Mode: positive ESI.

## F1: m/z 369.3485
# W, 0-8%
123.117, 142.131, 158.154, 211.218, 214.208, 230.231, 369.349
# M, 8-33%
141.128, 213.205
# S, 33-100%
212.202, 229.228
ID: Likely formula C22H44N2O2 ([M+H]+, ion C22H45N2O2+). Class: Fatty Acyls. Retention 453 s.
Ranked candidates for C22H44N2O2 [M+H]+: N-[4-(nonanoylamino)butyl]nonanamide, CCCCCCCCC(=O)NCCCCNC(=O)CCCCCCCC, p=45%; none of these, p=55%

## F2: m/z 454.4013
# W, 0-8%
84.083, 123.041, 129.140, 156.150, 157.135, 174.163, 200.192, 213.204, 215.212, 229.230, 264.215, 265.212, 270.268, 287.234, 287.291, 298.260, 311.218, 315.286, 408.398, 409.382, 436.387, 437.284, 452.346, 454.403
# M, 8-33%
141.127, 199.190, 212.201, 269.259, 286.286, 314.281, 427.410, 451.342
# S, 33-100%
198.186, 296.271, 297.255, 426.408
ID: Likely formula C26H51N3O3 ([M+H]+, ion C26H52N3O3+). Retention 436 s.
Ranked candidates for C26H51N3O3 [M+H]+: CCCCCCCCC(=O)NCCCCN(CCCNC=O)C(=O)CCCCCCCC (in silico), p=13%; none of these, p=87%

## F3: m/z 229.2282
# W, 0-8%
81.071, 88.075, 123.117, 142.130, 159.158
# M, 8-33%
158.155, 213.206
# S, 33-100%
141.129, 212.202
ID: Assigned ions: 212.202 C13H26NO+, 158.155 C9H20NO+, 141.129 C9H17O+, 123.117 C9H15+, 88.075 C4H10NO+. Composition C13H29N2O+; not identified further. Class: Carboximidic acids and derivatives. Possibly an in-source product of F1. Retention 456 s.

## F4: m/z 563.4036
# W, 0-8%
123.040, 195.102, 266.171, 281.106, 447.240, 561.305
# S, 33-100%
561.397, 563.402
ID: No confident match or formula. Retention 474 s.

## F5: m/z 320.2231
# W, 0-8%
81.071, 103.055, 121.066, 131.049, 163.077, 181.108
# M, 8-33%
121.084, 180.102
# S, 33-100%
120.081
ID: Peaks explained: 180.102 C10H14NO2+, 121.066 C8H9O+, 120.081 C8H10N+, 103.055 C8H7+. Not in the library, but it fragments like Phe-C9:0 (CCCCCCCCC(=O)NC(Cc1ccccc1)C(=O)O) offset by +14.0157 = +CH2. Likely C19H29NO3, observed as [M+H]+. Most simply one more CH2 (methylated form or homolog), position undetermined. Retention 434 s.

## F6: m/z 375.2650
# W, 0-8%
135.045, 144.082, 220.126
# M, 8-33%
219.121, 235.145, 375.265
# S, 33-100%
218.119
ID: Fragments: 235.145 C13H19N2O2+, 218.119 C13H16NO2+, 135.045 C8H7O2+. Composition C22H35N2O3+; not identified further. Retention 424 s.
Ranked candidates for C22H34N2O3 [M+H]+: CCCC1(CO)CCCN(Cc2ccc(OCC(=O)N3CCCC3)cc2)C1, p=11%; none of these, p=89%

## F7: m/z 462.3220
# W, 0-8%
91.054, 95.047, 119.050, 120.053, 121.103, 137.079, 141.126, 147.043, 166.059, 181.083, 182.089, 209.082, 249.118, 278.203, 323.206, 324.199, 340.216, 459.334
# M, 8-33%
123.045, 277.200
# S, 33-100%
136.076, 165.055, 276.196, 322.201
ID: Fragment formulas: 276.196 C17H26NO2+, 165.055 C9H9O3+, 136.076 C8H10NO+. Likely formula C27H43NO5 ([M+H]+, ion C27H44NO5+). Class: Carboxylic acids and derivatives. Retention 504 s.
Ranked candidates for C27H43NO5 [M+H]+: CCCCCCCCC(=O)N(C(=O)CCCCCCCC)C(Cc1ccc(O)cc1)C(=O)O (in silico), p=7%; CCCCCCCCC(=O)NC(Cc1ccc(OC(=O)CCCCCCCC)cc1)C(=O)O (in silico), p=3%; none of these, p=90%

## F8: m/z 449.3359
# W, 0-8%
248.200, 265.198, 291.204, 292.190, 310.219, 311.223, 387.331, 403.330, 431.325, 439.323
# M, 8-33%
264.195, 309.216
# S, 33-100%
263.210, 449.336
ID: Assigned ions: 309.216 C15H30N2NaO3+, 263.210 C14H28N2NaO+. Likely formula C24H46N2O4 ([M+Na]+, ion C24H46N2NaO4+). Class: Carboxylic acids and derivatives. Retention 437 s.
Ranked candidates for C24H46N2O4 [M+Na]+: CCCCCCCCC(=O)NCCCCC(NC(=O)CCCCCCCC)C(=O)O (in silico), p=14%; 2,2-bis(nonanoylamino)hexanoic acid, CCCCCCCCC(=O)NC(CCCC)(NC(=O)CCCCCCCC)C(=O)O, p=7%; none of these, p=79%

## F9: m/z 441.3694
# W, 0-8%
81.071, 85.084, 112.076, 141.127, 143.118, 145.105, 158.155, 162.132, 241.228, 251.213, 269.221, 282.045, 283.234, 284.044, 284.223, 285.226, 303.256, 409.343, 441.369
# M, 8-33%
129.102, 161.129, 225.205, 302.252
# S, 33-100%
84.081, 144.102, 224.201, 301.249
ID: Likely formula C25H48N2O4 ([M+H]+, ion C25H49N2O4+). Class: Carboxylic acids and derivatives. Retention 469 s.

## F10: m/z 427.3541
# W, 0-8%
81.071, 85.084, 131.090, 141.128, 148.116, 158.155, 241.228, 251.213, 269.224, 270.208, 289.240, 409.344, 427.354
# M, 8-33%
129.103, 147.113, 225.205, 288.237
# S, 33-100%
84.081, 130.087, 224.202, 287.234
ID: Peaks explained: 287.234 C15H31N2O3+, 224.202 C14H26NO+, 84.081 C5H10N+. Composition C24H47N2O4+; not identified further. Class: Carboxylic acids and derivatives. Retention 435 s.

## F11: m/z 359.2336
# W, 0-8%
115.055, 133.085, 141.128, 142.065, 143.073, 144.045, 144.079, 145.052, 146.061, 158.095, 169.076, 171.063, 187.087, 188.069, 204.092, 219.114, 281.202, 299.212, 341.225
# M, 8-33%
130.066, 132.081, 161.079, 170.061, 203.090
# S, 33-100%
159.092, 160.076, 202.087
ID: Fragment formulas: 202.087 C12H12NO2+, 160.076 C10H10NO+. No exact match. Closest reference: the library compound, CCCCCCCCC(=O)NC(Cc1c[nH]c2ccccc12)C(=O)O ([M+H]+ 345.2173), shifted by +14.0157 (+CH2). So [M+H]+ of C21H30N2O3. Suggests one more CH2 (methylated form or homolog). Retention 422 s.

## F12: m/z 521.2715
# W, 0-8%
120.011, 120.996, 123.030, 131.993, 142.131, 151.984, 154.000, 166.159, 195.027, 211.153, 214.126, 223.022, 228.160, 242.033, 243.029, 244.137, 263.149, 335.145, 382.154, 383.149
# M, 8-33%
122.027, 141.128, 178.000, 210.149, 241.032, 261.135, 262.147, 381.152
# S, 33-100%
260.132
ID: Main product ions: 260.132 C12H22NO3S+, 122.027 C3H8NO2S+. Likely formula C24H44N2O6S2 ([M+H]+, ion C24H45N2O6S2+). Class: Carboxylic acids and derivatives. Retention 430 s.
Ranked candidates for C24H44N2O6S2 [M+H]+: CCCCCCCCC(=O)NC(CSSCC(NC(=O)CCCCCCCC)C(=O)O)C(=O)O (in silico), p=21%; none of these, p=79%

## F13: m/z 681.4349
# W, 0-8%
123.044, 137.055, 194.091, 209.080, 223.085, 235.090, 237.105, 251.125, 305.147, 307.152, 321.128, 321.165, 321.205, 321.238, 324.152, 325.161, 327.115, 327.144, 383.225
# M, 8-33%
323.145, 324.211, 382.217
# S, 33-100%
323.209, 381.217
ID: No confident match or formula. Retention 421 s.

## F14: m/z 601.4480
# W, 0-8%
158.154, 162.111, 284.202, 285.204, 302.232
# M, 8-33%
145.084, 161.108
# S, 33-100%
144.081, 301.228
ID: Fragment formulas: 301.228 C19H29N2O+, 161.108 C10H13N2+, 144.081 C10H10N+. Neutral formula C19H28N2O ([2M+H]+); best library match tryptamine-C9:0, SMILES CCCCCCCCC(=O)NCCc1c[nH]c2ccccc12. Retention 419 s.

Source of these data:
Mass spectrometer: maXis
Preparation in this study: Fatty acids chemically coupled to amines; crude mixtures analysed by LC-MS/MS on a Bruker maXis Q-ToF in positive mode, Kinetex polar C18 column, water/acetonitrile with 0.1% formic acid gradient.
Sample metadata: method: LC-MS/MS positive mode, maXis Q-ToF; material: synthetic N-acyl amide mixture from C9:0 fatty acid; run type: standard
Dataset: Synthetic mixtures of acyl amides
